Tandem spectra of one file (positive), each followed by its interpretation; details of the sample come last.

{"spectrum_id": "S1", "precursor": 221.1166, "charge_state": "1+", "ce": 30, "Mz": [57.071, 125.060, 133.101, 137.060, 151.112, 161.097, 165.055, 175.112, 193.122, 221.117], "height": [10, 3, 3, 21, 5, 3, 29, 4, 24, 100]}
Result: The ion is C13H17O3+. tR 848 s.

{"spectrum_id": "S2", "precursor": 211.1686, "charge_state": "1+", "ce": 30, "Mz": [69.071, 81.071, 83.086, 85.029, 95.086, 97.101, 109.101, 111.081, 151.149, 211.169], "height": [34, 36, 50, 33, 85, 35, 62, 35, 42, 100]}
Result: The ion is C13H23O2+. tR 886 s.

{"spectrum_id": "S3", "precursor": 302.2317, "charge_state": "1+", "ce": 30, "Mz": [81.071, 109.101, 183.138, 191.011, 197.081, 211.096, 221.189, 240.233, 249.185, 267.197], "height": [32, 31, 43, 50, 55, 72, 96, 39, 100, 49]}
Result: The ion is C16H32NO4+. tR 861 s.

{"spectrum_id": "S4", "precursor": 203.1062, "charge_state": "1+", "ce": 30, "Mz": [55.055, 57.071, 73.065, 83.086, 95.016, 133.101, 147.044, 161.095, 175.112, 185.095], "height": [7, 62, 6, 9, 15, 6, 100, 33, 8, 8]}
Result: Fragment formulas: 175.112 C12H15O+, 147.044 C9H7O2+, 83.086 C6H11+, 57.071 C4H9+. The ion is C13H15O2+. Possibly formed in the source. tR 919 s.

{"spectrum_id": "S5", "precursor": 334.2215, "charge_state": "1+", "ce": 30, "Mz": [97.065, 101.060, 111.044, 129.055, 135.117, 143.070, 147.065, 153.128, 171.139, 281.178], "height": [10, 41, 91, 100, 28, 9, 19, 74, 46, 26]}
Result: Likely formula C16H28O6 ([M+NH4]+, ion C16H32NO6+). tR 827 s.
Possible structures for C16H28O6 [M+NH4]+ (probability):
  O=C(O)CCCCCCCCCOC(=O)CCCCC(=O)O (in silico), p=0.17
  something else, p=0.83

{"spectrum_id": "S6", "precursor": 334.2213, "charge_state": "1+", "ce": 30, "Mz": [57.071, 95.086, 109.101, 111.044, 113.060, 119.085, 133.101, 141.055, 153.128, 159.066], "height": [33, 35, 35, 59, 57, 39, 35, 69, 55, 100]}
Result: Peaks explained: 159.066 C7H11O4+, 153.128 C10H17O+, 141.055 C7H9O3+, 119.085 C9H11+, 113.060 C6H9O2+, 111.044 C6H7O2+. The ion is C16H32NO6+. tR 878 s.

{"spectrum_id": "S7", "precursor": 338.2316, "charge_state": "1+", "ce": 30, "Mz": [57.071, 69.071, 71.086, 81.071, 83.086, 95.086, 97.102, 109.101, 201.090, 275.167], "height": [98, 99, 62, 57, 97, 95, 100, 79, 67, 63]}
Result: The ion is C19H32NO4+. tR 865 s.

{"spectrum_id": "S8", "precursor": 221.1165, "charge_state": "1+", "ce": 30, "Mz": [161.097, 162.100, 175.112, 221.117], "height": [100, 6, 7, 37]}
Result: Fragment formulas: 175.112 C12H15O+, 161.097 C11H13O+. The ion is C13H17O3+. tR 900 s.

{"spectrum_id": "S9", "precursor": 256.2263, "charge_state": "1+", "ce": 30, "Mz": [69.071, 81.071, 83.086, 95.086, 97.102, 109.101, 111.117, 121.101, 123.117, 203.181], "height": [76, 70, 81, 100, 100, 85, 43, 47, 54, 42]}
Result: The ion is C15H30NO2+. tR 880 s.

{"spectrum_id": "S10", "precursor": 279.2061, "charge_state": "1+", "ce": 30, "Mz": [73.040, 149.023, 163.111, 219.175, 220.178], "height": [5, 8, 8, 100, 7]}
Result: Likely formula C16H26N2O2 ([M+H]+, ion C16H27N2O2+). tR 920 s.
Possible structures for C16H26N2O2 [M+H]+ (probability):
  (3,5-ditert-butyl-4-hydroxyphenyl)methylurea, CC(C)(C)c1cc(CNC(N)=O)cc(C(C)(C)C)c1O, p=0.30
  CN(Cc1cc(C(C)(C)C)c(O)c(C(C)(C)C)c1)N=O (in silico), p=0.09
  something else, p=0.61

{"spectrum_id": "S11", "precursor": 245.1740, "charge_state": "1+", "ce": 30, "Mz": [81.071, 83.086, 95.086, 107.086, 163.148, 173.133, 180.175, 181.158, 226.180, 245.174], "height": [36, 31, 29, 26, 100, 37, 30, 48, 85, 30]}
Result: Peaks explained: 181.158 C12H21O+, 173.133 C13H17+, 163.148 C12H19+, 81.071 C6H9+. Likely formula C13H24O4 ([M+H]+, ion C13H25O4+). tR 848 s.
Possible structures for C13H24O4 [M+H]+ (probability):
  Brassylic acid, O=C(O)CCCCCCCCCCCC(=O)O, p=0.13
  12-methoxy-12-oxododecanoic acid, COC(=O)CCCCCCCCCCC(=O)O, p=0.03
  something else, p=0.84

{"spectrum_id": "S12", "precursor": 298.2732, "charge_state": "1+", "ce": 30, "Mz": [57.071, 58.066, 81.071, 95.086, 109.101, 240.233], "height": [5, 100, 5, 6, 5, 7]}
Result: Main product ions: 240.233 C15H30NO+, 109.101 C8H13+, 95.086 C7H11+, 81.071 C6H9+, 58.066 C3H8N+, 57.071 C4H9+. The ion is C18H36NO2+. tR 846 s.

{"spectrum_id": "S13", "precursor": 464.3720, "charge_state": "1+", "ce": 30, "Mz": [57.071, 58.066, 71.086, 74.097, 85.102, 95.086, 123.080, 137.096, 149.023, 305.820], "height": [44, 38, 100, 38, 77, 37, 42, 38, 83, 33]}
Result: The ion is C28H50NO4+. tR 912 s.

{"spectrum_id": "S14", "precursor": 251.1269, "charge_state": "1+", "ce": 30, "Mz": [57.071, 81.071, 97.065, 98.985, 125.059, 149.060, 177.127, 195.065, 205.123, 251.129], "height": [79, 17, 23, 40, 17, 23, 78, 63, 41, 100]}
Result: Likely formula C14H18O4 ([M+H]+, ion C14H19O4+). tR 813 s.

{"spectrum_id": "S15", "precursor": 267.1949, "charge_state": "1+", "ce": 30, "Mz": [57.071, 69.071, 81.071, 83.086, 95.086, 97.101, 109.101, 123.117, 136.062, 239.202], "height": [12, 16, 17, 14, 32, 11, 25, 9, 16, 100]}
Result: Fragment formulas: 239.202 C15H27O2+, 109.101 C8H13+, 95.086 C7H11+, 81.071 C6H9+. The ion is C16H27O3+. tR 917 s.

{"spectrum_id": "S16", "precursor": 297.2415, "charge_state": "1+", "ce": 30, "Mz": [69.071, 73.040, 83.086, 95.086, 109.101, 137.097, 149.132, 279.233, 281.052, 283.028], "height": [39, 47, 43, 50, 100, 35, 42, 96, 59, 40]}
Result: The ion is C18H33O3+. tR 893 s.

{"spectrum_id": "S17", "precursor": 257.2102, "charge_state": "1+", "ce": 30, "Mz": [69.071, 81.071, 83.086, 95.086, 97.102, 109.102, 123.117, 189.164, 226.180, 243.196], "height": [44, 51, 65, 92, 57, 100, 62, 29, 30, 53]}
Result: Likely formula C15H28O3 ([M+H]+, ion C15H29O3+). tR 881 s.
Possible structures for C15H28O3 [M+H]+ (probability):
  methyl 12-oxotetradecanoate, CCC(=O)CCCCCCCCCCC(=O)OC, p=0.15
  something else, p=0.85

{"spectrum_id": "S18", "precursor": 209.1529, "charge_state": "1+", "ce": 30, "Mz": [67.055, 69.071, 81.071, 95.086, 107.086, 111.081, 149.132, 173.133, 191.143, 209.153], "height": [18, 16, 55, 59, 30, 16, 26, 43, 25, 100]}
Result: The ion is C13H21O2+. tR 924 s.

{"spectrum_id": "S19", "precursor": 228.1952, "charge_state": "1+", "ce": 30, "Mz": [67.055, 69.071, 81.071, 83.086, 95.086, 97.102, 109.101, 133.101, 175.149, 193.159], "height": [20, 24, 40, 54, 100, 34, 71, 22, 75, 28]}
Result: The ion is C13H26NO2+. Class: Fatty Acyls. tR 887 s.

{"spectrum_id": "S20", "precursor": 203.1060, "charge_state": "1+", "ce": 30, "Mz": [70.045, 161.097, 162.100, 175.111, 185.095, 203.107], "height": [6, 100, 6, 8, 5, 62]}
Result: The ion is C13H15O2+. tR 898 s.

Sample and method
Organism or sample type: Homo sapiens
MS platform: Agilent 6545 QTOF
Extract: 80% methanol
Strain: MDA-MB-231
Material: breast cancer cells
Genotype: KDM2B knockdown (shKDM2B)
Run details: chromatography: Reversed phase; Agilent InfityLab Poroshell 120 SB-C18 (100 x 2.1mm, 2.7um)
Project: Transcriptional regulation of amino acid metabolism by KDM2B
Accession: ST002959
